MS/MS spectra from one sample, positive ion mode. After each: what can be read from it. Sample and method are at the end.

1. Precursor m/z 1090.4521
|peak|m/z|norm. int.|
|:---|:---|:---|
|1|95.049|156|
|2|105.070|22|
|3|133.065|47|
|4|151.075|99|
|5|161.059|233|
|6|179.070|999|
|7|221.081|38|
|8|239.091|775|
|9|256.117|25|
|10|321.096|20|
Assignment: Likely formula C23H36O14 ([2M+NH4]+, ion C46H76NO28+). Class: Prenol lipids. This ion alone may not settle the call. Observed at 284 s.
Peak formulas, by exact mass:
- 239.091 C12H15O5+
- 151.075 C9H11O2+
- 133.065 C9H9O+
- 95.049 C6H7O+

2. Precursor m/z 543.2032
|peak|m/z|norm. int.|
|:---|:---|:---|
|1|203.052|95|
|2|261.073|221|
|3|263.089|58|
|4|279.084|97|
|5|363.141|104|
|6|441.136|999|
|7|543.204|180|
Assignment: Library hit: CC(=O)OCC1(O)C(O)CC2C(COC3OC(CO)C(O)C(O)C3O)=COC(OC(=O)CC(C)C)C21; C23H36O13; [M+Na]+. Stereochemistry is not determined. Belongs to Lipids and lipid-like molecules > Prenol lipids. Observed at 287 s.
Peak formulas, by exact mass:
- 543.204 C23H36NaO13+ (precursor)
- 441.136 C18H26NaO11+
- 363.141 C17H24NaO7+
- 279.084 C12H16NaO6+
- 263.089 C12H16NaO5+
- 261.073 C12H14NaO5+
- 203.052 C6H12NaO6+

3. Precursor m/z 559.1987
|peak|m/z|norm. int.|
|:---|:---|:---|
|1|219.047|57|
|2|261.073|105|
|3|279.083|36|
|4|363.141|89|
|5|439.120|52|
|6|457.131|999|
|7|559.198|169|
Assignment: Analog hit: a known compound | CC(=O)OCC1(O)C(O)CC2C(COC3OC(CO)C(O)C(O)C3O)=COC(OC(=O)CC(C)C)C21 | [M+Na]+ | delta +15.9949 | +O. (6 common, 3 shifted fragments) Formula C23H36O14, [M+Na]+. Reads as an extra oxygen (hydroxylated or oxidized form). The scaffold is a hypothesis. Observed at 288 s.
Peak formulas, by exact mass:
- 559.198 C23H36NaO14+ (precursor)
- 457.131 C18H26NaO12+
- 363.141 C17H24NaO7+
- 279.083 C12H16NaO6+
- 261.073 C12H14NaO5+
- 219.047 C6H12NaO7+

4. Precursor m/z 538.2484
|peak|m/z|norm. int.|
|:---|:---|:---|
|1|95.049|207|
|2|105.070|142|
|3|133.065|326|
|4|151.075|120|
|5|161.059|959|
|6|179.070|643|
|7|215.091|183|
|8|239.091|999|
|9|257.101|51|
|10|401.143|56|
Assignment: Likely formula C23H36O13 ([M+NH4]+, ion C23H40NO13+). Class: Prenol lipids. Observed at 286 s.
Peak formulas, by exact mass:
- 257.101 C12H17O6+
- 239.091 C12H15O5+
- 215.091 C10H15O5+
- 151.075 C9H11O2+
- 133.065 C9H9O+
- 105.070 C8H9+
- 95.049 C6H7O+

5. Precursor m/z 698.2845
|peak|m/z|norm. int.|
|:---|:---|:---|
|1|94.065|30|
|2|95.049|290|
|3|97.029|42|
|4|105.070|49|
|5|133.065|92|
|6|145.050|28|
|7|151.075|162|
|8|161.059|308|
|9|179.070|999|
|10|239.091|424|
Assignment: Likely formula C29H44O18 ([M+NH4]+, ion C29H48NO18+). Class: Prenol lipids. Observed at 278 s.
Peak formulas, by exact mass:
- 239.091 C12H15O5+
- 151.075 C9H11O2+
- 133.065 C9H9O+
- 105.070 C8H9+
- 97.029 C5H5O2+
- 95.049 C6H7O+

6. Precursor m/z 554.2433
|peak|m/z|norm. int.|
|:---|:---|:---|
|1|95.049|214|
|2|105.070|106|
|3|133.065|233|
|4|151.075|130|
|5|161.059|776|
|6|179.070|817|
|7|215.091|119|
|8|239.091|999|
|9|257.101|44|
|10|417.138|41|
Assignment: Likely formula C23H36O14 ([M+NH4]+, ion C23H40NO14+). Class: Prenol lipids. Observed at 285 s.
Candidates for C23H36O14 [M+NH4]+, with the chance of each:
- CC(=O)OCC1(O)C(O)CC2C(COC3(O)OC(CO)C(O)C(O)C3O)=COC(OC(=O)CC(C)C)C21 (in silico), p=0.09
- CC(=O)OCC1(O)C(O)CC2C(COC3OC(CO)C(O)C(O)(O)C3O)=COC(OC(=O)CC(C)C)C21 (in silico), p=0.04
- other, p=0.87
Peak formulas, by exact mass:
- 257.101 C12H17O6+
- 239.091 C12H15O5+
- 215.091 C10H15O5+
- 151.075 C9H11O2+
- 133.065 C9H9O+
- 105.070 C8H9+
- 95.049 C6H7O+

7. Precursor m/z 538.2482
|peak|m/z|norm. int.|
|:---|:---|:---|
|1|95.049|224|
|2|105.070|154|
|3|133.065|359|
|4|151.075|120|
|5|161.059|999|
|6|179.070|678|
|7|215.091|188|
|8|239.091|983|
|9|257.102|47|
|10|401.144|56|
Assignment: Likely formula C23H36O13 ([M+NH4]+, ion C23H40NO13+). Class: Prenol lipids. Observed at 287 s.
Peak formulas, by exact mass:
- 257.102 C12H17O6+
- 239.091 C12H15O5+
- 215.091 C10H15O5+
- 151.075 C9H11O2+
- 133.065 C9H9O+
- 105.070 C8H9+
- 95.049 C6H7O+

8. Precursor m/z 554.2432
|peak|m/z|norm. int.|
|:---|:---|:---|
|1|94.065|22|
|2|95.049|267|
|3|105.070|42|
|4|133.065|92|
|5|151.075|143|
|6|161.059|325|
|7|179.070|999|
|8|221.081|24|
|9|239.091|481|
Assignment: Likely formula C23H36O14 ([M+NH4]+, ion C23H40NO14+). Class: Prenol lipids. Observed at 284 s.
Candidates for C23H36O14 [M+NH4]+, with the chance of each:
- CC(=O)OCC1(O)C(O)CC2C(COC3(O)OC(CO)C(O)C(O)C3O)=COC(OC(=O)CC(C)C)C21 (in silico), p=0.09
- CC(=O)OCC1(O)C(O)CC2C(COC3OC(CO)C(O)C(O)(O)C3O)=COC(OC(=O)CC(C)C)C21 (in silico), p=0.04
- other, p=0.87
Peak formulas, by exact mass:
- 239.091 C12H15O5+
- 151.075 C9H11O2+
- 133.065 C9H9O+
- 105.070 C8H9+
- 95.049 C6H7O+

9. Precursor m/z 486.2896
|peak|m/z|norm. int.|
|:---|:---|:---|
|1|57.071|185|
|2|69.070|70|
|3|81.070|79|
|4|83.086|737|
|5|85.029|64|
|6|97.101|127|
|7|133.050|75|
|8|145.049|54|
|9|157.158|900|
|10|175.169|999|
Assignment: Likely formula C21H40O11 ([M+NH4]+, ion C21H44NO11+). Class: Fatty Acyls. Observed at 277 s.
Peak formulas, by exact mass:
- 175.169 C10H23O2+
- 157.158 C10H21O+
- 145.049 C6H9O4+
- 133.050 C5H9O4+
- 97.101 C7H13+
- 85.029 C4H5O2+
- 83.086 C6H11+
- 81.070 C6H9+
- 69.070 C5H9+
- 57.071 C4H9+

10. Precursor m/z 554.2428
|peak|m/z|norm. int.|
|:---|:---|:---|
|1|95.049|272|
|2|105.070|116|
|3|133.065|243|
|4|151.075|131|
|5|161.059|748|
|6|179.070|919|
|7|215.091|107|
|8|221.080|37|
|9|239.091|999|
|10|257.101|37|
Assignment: Likely formula C23H36O14 ([M+NH4]+, ion C23H40NO14+). Class: Prenol lipids. Observed at 287 s.
Candidates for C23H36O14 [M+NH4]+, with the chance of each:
- CC(=O)OCC1(O)C(O)CC2C(COC3(O)OC(CO)C(O)C(O)C3O)=COC(OC(=O)CC(C)C)C21 (in silico), p=0.09
- CC(=O)OCC1(O)C(O)CC2C(COC3OC(CO)C(O)C(O)(O)C3O)=COC(OC(=O)CC(C)C)C21 (in silico), p=0.04
- other, p=0.87
Peak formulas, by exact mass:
- 239.091 C12H15O5+
- 215.091 C10H15O5+
- 151.075 C9H11O2+
- 133.065 C9H9O+
- 105.070 C8H9+
- 95.049 C6H7O+

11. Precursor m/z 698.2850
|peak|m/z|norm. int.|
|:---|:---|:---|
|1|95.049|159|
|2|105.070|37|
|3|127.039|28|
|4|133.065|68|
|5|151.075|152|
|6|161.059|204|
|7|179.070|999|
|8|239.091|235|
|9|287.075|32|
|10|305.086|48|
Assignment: Likely formula C29H44O18 ([M+NH4]+, ion C29H48NO18+). Class: Prenol lipids. Observed at 285 s.
Peak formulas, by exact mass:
- 239.091 C12H15O5+
- 151.075 C9H11O2+
- 133.065 C9H9O+
- 95.049 C6H7O+

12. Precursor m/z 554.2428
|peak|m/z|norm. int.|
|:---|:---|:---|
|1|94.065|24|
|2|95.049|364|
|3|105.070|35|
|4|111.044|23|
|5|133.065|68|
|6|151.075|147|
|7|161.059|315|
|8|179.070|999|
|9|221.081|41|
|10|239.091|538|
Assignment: Likely formula C23H36O14 ([M+NH4]+, ion C23H40NO14+). Class: Prenol lipids. Observed at 289 s.
Candidates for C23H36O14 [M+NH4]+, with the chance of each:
- CC(=O)OCC1(O)C(O)CC2C(COC3(O)OC(CO)C(O)C(O)C3O)=COC(OC(=O)CC(C)C)C21 (in silico), p=0.09
- CC(=O)OCC1(O)C(O)CC2C(COC3OC(CO)C(O)C(O)(O)C3O)=COC(OC(=O)CC(C)C)C21 (in silico), p=0.04
- other, p=0.87
Peak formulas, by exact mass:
- 239.091 C12H15O5+
- 221.081 C12H13O4+
- 151.075 C9H11O2+
- 133.065 C9H9O+
- 95.049 C6H7O+

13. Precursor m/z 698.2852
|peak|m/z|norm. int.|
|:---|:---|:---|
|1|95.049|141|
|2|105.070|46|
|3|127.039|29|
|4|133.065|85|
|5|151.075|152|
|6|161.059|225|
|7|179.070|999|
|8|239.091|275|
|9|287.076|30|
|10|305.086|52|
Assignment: Likely formula C29H44O18 ([M+NH4]+, ion C29H48NO18+). Class: Prenol lipids. Observed at 282 s.
Peak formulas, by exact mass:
- 305.086 C12H17O9+
- 239.091 C12H15O5+
- 151.075 C9H11O2+
- 133.065 C9H9O+
- 105.070 C8H9+
- 95.049 C6H7O+

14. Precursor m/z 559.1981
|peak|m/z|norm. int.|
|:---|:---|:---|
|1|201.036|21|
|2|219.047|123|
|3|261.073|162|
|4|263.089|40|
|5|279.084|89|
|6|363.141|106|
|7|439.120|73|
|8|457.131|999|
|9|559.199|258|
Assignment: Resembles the [M+Na]+ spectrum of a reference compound (CC(=O)OCC1(O)C(O)CC2C(COC3OC(CO)C(O)C(O)C3O)=COC(OC(=O)CC(C)C)C21, m/z 543.2048); the precursor differs by +O. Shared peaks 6, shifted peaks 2. Likely C23H36O14, observed as [M+Na]+. Most simply an extra oxygen (hydroxylated or oxidized form), position undetermined. The formula is firmer than the structure. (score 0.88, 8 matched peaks). Observed at 286 s.
Peak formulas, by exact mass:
- 559.199 C23H36NaO14+ (precursor)
- 457.131 C18H26NaO12+
- 363.141 C17H24NaO7+
- 279.084 C12H16NaO6+
- 263.089 C12H16NaO5+
- 261.073 C12H14NaO5+
- 219.047 C6H12NaO7+

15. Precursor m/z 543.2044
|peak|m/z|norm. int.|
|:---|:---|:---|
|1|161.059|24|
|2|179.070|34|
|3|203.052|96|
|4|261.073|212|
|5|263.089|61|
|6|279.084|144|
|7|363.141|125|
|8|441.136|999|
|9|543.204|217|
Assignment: [M+Na]+ of C23H36O13; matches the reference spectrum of C(C(=O)OC1OC=C(COC2OC(CO)C(O)C(O)C2O)C2CC(O)C(O)(COC(C)=O)C12)C(C)C. Regioisomers cannot be ruled out by MS2. Compound class: Lipids and lipid-like molecules / Prenol lipids. Observed at 285 s.
Peak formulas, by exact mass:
- 543.204 C23H36NaO13+ (precursor)
- 441.136 C18H26NaO11+
- 363.141 C17H24NaO7+
- 279.084 C12H16NaO6+
- 263.089 C12H16NaO5+
- 261.073 C12H14NaO5+
- 203.052 C6H12NaO6+

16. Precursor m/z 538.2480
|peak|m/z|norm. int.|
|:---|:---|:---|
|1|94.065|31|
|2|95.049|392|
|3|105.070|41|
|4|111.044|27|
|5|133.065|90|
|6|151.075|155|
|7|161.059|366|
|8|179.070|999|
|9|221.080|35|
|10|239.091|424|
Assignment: Likely formula C23H36O13 ([M+NH4]+, ion C23H40NO13+). Class: Prenol lipids. Observed at 289 s.
Peak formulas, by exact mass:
- 239.091 C12H15O5+
- 151.075 C9H11O2+
- 133.065 C9H9O+
- 105.070 C8H9+
- 95.049 C6H7O+

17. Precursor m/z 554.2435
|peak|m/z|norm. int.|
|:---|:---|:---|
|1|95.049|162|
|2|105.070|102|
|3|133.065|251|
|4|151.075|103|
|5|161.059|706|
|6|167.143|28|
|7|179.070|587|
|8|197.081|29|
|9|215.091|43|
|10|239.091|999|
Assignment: Likely formula C23H36O14 ([M+NH4]+, ion C23H40NO14+). Class: Prenol lipids. Observed at 281 s.
Candidates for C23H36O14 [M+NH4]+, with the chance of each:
- CC(=O)OCC1(O)C(O)CC2C(COC3(O)OC(CO)C(O)C(O)C3O)=COC(OC(=O)CC(C)C)C21 (in silico), p=0.09
- CC(=O)OCC1(O)C(O)CC2C(COC3OC(CO)C(O)C(O)(O)C3O)=COC(OC(=O)CC(C)C)C21 (in silico), p=0.04
- other, p=0.87
Peak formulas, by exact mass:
- 239.091 C12H15O5+
- 215.091 C10H15O5+
- 151.075 C9H11O2+
- 133.065 C9H9O+
- 105.070 C8H9+
- 95.049 C6H7O+

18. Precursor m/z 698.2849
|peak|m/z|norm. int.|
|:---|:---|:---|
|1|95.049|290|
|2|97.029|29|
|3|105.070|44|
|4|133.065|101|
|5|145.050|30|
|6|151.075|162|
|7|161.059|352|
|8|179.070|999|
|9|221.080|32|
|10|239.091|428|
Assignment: Likely formula C29H44O18 ([M+NH4]+, ion C29H48NO18+). Class: Prenol lipids. Observed at 279 s.
Peak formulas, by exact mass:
- 239.091 C12H15O5+
- 151.075 C9H11O2+
- 133.065 C9H9O+
- 105.070 C8H9+
- 95.049 C6H7O+

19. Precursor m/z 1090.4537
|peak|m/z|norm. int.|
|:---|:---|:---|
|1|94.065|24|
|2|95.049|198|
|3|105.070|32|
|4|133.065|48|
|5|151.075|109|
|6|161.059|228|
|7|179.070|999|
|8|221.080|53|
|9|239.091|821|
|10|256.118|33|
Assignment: Likely formula C23H36O14 ([2M+NH4]+, ion C46H76NO28+). Class: Prenol lipids. This ion alone may not settle the call. Observed at 288 s.
Peak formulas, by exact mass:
- 239.091 C12H15O5+
- 221.080 C12H13O4+
- 151.075 C9H11O2+
- 133.065 C9H9O+
- 95.049 C6H7O+

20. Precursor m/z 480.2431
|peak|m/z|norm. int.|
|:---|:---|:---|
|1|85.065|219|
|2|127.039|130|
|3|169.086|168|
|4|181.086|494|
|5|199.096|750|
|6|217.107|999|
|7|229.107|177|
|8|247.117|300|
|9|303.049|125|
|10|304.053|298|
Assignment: Likely formula C21H34O11 ([M+NH4]+, ion C21H38NO11+). Observed at 285 s.
Peak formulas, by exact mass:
- 247.117 C11H19O6+
- 229.107 C11H17O5+
- 217.107 C10H17O5+
- 199.096 C10H15O4+
- 181.086 C10H13O3+
- 169.086 C9H13O3+
- 127.039 C6H7O3+
- 85.065 C5H9O+

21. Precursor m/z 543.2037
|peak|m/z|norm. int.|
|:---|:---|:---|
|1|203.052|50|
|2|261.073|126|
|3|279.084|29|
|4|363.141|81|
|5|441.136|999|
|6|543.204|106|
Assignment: C23H36O13, [M+Na]+, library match (level 2). SMILES CC(=O)OCC1(O)C(O)CC2C(COC3OC(CO)C(O)C(O)C3O)=COC(OC(=O)CC(C)C)C21 A positional isomer or stereoisomer could give the same spectrum. Observed at 288 s.
Peak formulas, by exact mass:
- 543.204 C23H36NaO13+ (precursor)
- 441.136 C18H26NaO11+
- 363.141 C17H24NaO7+
- 279.084 C12H16NaO6+
- 261.073 C12H14NaO5+
- 203.052 C6H12NaO6+

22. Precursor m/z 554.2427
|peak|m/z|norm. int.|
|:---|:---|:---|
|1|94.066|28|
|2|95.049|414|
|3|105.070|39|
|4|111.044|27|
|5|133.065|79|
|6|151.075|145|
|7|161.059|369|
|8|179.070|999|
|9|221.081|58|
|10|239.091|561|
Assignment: Likely formula C23H36O14 ([M+NH4]+, ion C23H40NO14+). Class: Prenol lipids. Observed at 288 s.
Candidates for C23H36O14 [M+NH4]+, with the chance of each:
- CC(=O)OCC1(O)C(O)CC2C(COC3(O)OC(CO)C(O)C(O)C3O)=COC(OC(=O)CC(C)C)C21 (in silico), p=0.09
- CC(=O)OCC1(O)C(O)CC2C(COC3OC(CO)C(O)C(O)(O)C3O)=COC(OC(=O)CC(C)C)C21 (in silico), p=0.04
- other, p=0.87
Peak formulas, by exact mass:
- 239.091 C12H15O5+
- 221.081 C12H13O4+
- 151.075 C9H11O2+
- 133.065 C9H9O+
- 95.049 C6H7O+

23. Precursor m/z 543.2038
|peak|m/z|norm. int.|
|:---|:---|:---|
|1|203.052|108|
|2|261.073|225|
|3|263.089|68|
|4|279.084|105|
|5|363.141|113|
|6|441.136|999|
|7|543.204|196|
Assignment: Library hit: CC(=O)OCC1(O)C(O)CC2C(COC3OC(CO)C(O)C(O)C3O)=COC(OC(=O)CC(C)C)C21; C23H36O13; [M+Na]+. Stereochemistry is not determined. Belongs to Prenol lipids. Observed at 286 s.
Peak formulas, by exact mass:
- 543.204 C23H36NaO13+ (precursor)
- 441.136 C18H26NaO11+
- 363.141 C17H24NaO7+
- 279.084 C12H16NaO6+
- 263.089 C12H16NaO5+
- 261.073 C12H14NaO5+
- 203.052 C6H12NaO6+

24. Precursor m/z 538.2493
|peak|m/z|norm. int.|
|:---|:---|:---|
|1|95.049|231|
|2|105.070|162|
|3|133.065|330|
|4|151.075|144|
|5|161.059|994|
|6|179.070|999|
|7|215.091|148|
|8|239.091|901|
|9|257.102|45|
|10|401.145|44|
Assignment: Likely formula C23H36O13 ([M+NH4]+, ion C23H40NO13+). Class: Prenol lipids. Observed at 285 s.
Peak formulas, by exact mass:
- 257.102 C12H17O6+
- 239.091 C12H15O5+
- 215.091 C10H15O5+
- 151.075 C9H11O2+
- 133.065 C9H9O+
- 105.070 C8H9+
- 95.049 C6H7O+

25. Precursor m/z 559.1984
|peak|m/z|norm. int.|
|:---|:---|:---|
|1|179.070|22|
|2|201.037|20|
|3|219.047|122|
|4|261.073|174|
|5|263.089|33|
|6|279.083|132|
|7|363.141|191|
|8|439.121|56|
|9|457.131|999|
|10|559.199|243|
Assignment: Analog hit: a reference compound | CC(=O)OCC1(O)C(O)CC2C(COC3OC(CO)C(O)C(O)C3O)=COC(OC(=O)CC(C)C)C21 | [M+Na]+ | delta +15.9949 | +O. (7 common, 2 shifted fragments) That gives C23H36O14 ([M+Na]+). Suggests an extra oxygen (hydroxylated or oxidized form). The formula is firmer than the structure. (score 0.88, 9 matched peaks). Observed at 283 s.
Peak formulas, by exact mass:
- 559.199 C23H36NaO14+ (precursor)
- 457.131 C18H26NaO12+
- 363.141 C17H24NaO7+
- 279.083 C12H16NaO6+
- 263.089 C12H16NaO5+
- 261.073 C12H14NaO5+
- 219.047 C6H12NaO7+
- 201.037 C6H10NaO6+

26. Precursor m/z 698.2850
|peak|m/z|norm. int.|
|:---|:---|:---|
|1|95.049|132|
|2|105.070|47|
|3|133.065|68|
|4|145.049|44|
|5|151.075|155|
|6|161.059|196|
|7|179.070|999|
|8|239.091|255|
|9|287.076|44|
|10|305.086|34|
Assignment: Likely formula C29H44O18 ([M+NH4]+, ion C29H48NO18+). Class: Prenol lipids. Observed at 283 s.
Peak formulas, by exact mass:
- 287.076 C12H15O8+
- 239.091 C12H15O5+
- 151.075 C9H11O2+
- 145.049 C6H9O4+
- 133.065 C9H9O+
- 105.070 C8H9+
- 95.049 C6H7O+

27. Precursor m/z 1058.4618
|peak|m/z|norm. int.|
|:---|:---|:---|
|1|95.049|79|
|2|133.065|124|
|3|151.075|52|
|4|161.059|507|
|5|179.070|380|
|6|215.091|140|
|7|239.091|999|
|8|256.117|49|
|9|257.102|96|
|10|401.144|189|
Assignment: Likely formula C23H36O13 ([2M+NH4]+, ion C46H76NO26+). This ion alone may not settle the call. Observed at 287 s.
Peak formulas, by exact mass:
- 401.144 C18H25O10+
- 257.102 C12H17O6+
- 239.091 C12H15O5+
- 215.091 C10H15O5+
- 151.075 C9H11O2+
- 133.065 C9H9O+
- 95.049 C6H7O+

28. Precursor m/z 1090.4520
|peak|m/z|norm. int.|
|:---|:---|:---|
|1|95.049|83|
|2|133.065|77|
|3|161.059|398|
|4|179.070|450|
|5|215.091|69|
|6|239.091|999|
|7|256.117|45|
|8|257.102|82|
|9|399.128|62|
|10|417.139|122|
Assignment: Likely formula C23H36O14 ([2M+NH4]+, ion C46H76NO28+). This ion alone may not settle the call. Observed at 286 s.
Peak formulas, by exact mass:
- 417.139 C18H25O11+
- 399.128 C18H23O10+
- 257.102 C12H17O6+
- 256.117 C12H18NO5+
- 239.091 C12H15O5+
- 215.091 C10H15O5+
- 133.065 C9H9O+
- 95.049 C6H7O+

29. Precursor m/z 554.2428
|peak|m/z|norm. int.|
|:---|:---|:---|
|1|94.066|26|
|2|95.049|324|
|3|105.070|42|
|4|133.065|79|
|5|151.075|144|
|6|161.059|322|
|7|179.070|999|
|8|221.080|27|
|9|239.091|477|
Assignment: Likely formula C23H36O14 ([M+NH4]+, ion C23H40NO14+). Class: Prenol lipids. Observed at 283 s.
Candidates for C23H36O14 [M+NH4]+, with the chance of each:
- CC(=O)OCC1(O)C(O)CC2C(COC3(O)OC(CO)C(O)C(O)C3O)=COC(OC(=O)CC(C)C)C21 (in silico), p=0.09
- CC(=O)OCC1(O)C(O)CC2C(COC3OC(CO)C(O)C(O)(O)C3O)=COC(OC(=O)CC(C)C)C21 (in silico), p=0.04
- other, p=0.87
Peak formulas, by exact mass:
- 239.091 C12H15O5+
- 151.075 C9H11O2+
- 133.065 C9H9O+
- 105.070 C8H9+
- 95.049 C6H7O+

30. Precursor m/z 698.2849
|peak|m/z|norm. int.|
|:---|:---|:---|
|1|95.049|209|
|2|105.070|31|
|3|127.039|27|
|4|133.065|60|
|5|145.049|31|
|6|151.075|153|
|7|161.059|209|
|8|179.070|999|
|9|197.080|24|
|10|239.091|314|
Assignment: Likely formula C29H44O18 ([M+NH4]+, ion C29H48NO18+). Class: Prenol lipids. Observed at 281 s.
Peak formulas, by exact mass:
- 239.091 C12H15O5+
- 151.075 C9H11O2+
- 133.065 C9H9O+
- 95.049 C6H7O+

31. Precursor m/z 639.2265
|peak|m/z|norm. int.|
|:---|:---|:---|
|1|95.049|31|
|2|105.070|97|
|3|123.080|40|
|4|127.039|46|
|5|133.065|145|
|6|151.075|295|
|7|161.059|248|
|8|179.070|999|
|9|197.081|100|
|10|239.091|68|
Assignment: Ion formula C30H39O15+; adduct and structure open. Observed at 288 s.
Peak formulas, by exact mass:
- 239.091 C12H15O5+
- 197.081 C10H13O4+
- 151.075 C9H11O2+
- 133.065 C9H9O+
- 127.039 C6H7O3+
- 123.080 C8H11O+
- 105.070 C8H9+

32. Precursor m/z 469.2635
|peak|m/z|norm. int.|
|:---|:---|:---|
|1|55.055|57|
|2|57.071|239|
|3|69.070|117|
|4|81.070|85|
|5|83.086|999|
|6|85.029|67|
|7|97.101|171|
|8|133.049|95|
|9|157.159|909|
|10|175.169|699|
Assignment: Ion formula C21H41O11+; adduct and structure open. Observed at 276 s.
Peak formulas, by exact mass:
- 175.169 C10H23O2+
- 157.159 C10H21O+
- 133.049 C5H9O4+
- 97.101 C7H13+
- 85.029 C4H5O2+
- 83.086 C6H11+
- 81.070 C6H9+
- 69.070 C5H9+
- 57.071 C4H9+
- 55.055 C4H7+

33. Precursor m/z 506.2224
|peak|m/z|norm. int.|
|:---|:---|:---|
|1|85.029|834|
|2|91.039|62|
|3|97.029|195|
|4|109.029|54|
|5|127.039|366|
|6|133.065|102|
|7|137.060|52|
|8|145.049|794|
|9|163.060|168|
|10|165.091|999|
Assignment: Level 3: related to the [M+NH4]+ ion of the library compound, C=CCc1ccc(OC2OC(COC3OC(CO)C(O)C(O)C3O)C(O)C(O)C2O)c(O)c1, with +CH2 (+14.0157 Da). 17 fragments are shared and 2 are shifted. That gives C22H32O12 ([M+NH4]+). Likely change: one more CH2 (methylated form or homolog). Treat the relationship as a lead only. Observed at 280 s.
Peak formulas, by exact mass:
- 165.091 C10H13O2+
- 163.060 C6H11O5+
- 145.049 C6H9O4+
- 137.060 C8H9O2+
- 133.065 C9H9O+
- 127.039 C6H7O3+
- 109.029 C6H5O2+
- 97.029 C5H5O2+
- 91.039 C3H7O3+
- 85.029 C4H5O2+

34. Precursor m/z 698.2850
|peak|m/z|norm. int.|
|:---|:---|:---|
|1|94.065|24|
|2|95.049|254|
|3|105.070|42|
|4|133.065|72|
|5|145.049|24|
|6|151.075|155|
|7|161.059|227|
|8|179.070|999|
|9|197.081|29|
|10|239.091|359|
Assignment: Likely formula C29H44O18 ([M+NH4]+, ion C29H48NO18+). Class: Prenol lipids. Observed at 280 s.
Peak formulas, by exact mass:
- 239.091 C12H15O5+
- 151.075 C9H11O2+
- 133.065 C9H9O+
- 105.070 C8H9+
- 95.049 C6H7O+

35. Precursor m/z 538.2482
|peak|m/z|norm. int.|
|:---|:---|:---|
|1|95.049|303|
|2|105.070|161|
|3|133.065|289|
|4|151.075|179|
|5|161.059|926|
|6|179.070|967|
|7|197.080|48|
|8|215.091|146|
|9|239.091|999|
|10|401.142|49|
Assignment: Likely formula C23H36O13 ([M+NH4]+, ion C23H40NO13+). Class: Prenol lipids. Observed at 288 s.
Peak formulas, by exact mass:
- 239.091 C12H15O5+
- 215.091 C10H15O5+
- 197.080 C10H13O4+
- 151.075 C9H11O2+
- 133.065 C9H9O+
- 105.070 C8H9+
- 95.049 C6H7O+

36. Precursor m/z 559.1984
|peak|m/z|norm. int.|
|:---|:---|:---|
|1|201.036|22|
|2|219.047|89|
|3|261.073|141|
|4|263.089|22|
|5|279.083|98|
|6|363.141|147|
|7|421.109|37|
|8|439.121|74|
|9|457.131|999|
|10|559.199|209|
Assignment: Level 3: related to the [M+Na]+ ion of a known compound, CC(=O)OCC1(O)C(O)CC2C(COC3OC(CO)C(O)C(O)C3O)=COC(OC(=O)CC(C)C)C21, with +O (+15.9949 Da). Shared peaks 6, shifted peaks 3. So [M+Na]+ of C23H36O14. Suggests an extra oxygen (hydroxylated or oxidized form). The link is tentative. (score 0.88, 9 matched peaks). Observed at 284 s.
Peak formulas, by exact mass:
- 559.199 C23H36NaO14+ (precursor)
- 457.131 C18H26NaO12+
- 363.141 C17H24NaO7+
- 279.083 C12H16NaO6+
- 263.089 C12H16NaO5+
- 261.073 C12H14NaO5+
- 219.047 C6H12NaO7+
- 201.036 C6H10NaO6+

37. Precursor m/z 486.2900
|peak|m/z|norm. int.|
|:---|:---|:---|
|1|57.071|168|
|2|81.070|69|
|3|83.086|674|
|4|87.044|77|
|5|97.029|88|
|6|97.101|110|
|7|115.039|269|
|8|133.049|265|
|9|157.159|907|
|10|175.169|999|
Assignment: Likely formula C21H40O11 ([M+NH4]+, ion C21H44NO11+). Class: Fatty Acyls. Observed at 280 s.
Peak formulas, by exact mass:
- 175.169 C10H23O2+
- 157.159 C10H21O+
- 133.049 C5H9O4+
- 115.039 C5H7O3+
- 97.101 C7H13+
- 97.029 C5H5O2+
- 87.044 C4H7O2+
- 83.086 C6H11+
- 81.070 C6H9+
- 57.071 C4H9+

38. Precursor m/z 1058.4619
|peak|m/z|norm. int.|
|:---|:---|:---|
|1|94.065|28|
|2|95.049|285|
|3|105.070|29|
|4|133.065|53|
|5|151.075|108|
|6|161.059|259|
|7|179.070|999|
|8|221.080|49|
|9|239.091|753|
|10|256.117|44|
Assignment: Likely formula C23H36O13 ([2M+NH4]+, ion C46H76NO26+). Class: Prenol lipids. This ion alone may not settle the call. Observed at 288 s.
Peak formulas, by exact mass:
- 256.117 C12H18NO5+
- 239.091 C12H15O5+
- 221.080 C12H13O4+
- 151.075 C9H11O2+
- 133.065 C9H9O+
- 95.049 C6H7O+

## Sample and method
Organism: Viburnum dentatum
Mass spectrometer: Orbitrap Fusion
Setting: botanical garden, adult live plants
Material: leaf
Data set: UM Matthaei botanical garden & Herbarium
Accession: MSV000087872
